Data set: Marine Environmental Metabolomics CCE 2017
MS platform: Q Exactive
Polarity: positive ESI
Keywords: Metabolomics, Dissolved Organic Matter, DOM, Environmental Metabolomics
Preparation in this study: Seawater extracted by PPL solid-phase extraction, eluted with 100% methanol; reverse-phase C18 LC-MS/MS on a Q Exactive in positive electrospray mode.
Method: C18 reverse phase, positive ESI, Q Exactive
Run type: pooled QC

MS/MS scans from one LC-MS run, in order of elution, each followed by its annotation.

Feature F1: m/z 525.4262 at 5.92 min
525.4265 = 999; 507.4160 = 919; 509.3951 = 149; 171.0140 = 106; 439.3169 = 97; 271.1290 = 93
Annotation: Unknown.

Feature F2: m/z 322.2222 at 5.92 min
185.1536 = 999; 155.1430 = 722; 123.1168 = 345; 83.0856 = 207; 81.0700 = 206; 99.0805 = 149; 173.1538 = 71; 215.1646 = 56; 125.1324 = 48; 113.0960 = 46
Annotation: C15H32NO6+; most likely C15H28O6 as [M+NH4]+. No structure assigned.
Annotated peaks: 215.1646 C12H23O3+ (loss of C3H9NO3) | 185.1536 C11H21O2+ (loss of C4H11NO4) | 173.1538 C10H21O2+ (loss of C5H11NO4) | 155.1430 C10H19O+ (loss of C5H13NO5) | 125.1324 C9H17+ (loss of C6H15NO6) | 123.1168 C9H15+ (loss of C6H17NO6) | 113.0960 C7H13O+ | 99.0805 C6H11O+ | 83.0856 C6H11+ | 81.0700 C6H9+
Chance of each structure for C15H28O6 [M+NH4]+: 9-(acetyloxymethoxy)nonoxymethyl acetate, CC(=O)OCOCCCCCCCCCOCOC(C)=O: 0.16 | not listed: 0.84

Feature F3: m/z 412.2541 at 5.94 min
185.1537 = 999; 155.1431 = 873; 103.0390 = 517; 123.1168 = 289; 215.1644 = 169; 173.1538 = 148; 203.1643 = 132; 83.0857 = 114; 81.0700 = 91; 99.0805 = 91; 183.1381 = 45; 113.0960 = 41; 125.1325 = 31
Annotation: C18H38NO9+; most likely C18H34O9 as [M+NH4]+. No structure assigned.
Annotated peaks: 215.1644 C12H23O3+ (loss of C6H15NO6) | 203.1643 C11H23O3+ | 185.1537 C11H21O2+ | 183.1381 C11H19O2+ | 173.1538 C10H21O2+ | 155.1431 C10H19O+ | 123.1168 C9H15+ | 113.0960 C7H13O+ | 103.0390 C4H7O3+ | 99.0805 C6H11O+ | 83.0857 C6H11+ | 81.0700 C6H9+

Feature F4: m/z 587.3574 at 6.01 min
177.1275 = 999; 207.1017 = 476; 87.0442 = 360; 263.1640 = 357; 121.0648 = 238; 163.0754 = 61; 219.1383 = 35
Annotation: Level 2: C34H50O8 | [M+H]+ | Cc1cc(CCC(=O)OCCOCCOCCOC(=O)CCc2cc(C)c(O)c(C(C)(C)C)c2)cc(C(C)(C)C)c1O.
Annotated peaks: 263.1640 C16H23O3+ | 219.1383 C14H19O2+ | 207.1017 C12H15O3+ | 177.1275 C12H17O+ | 163.0754 C10H11O2+ | 121.0648 C8H9O+ | 87.0442 C4H7O2+

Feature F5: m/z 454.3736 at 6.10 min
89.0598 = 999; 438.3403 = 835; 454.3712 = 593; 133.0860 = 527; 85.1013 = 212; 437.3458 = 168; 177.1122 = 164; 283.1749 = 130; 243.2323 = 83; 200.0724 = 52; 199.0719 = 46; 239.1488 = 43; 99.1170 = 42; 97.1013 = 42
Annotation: The ion is C23H52NO7+. Likely class: Organooxygen compounds.
Annotated peaks: 454.3712 C23H52NO7+ (precursor) | 438.3403 C22H48NO7+ (loss of CH4) | 437.3458 C23H49O7+ (loss of NH3) | 283.1749 C12H27O7+ (loss of C11H25N) | 243.2323 C15H31O2+ | 239.1488 C10H23O6+ | 177.1122 C8H17O4+ | 133.0860 C6H13O3+ | 99.1170 C7H15+ | 97.1013 C7H13+ | 89.0598 C4H9O2+ | 85.1013 C6H13+
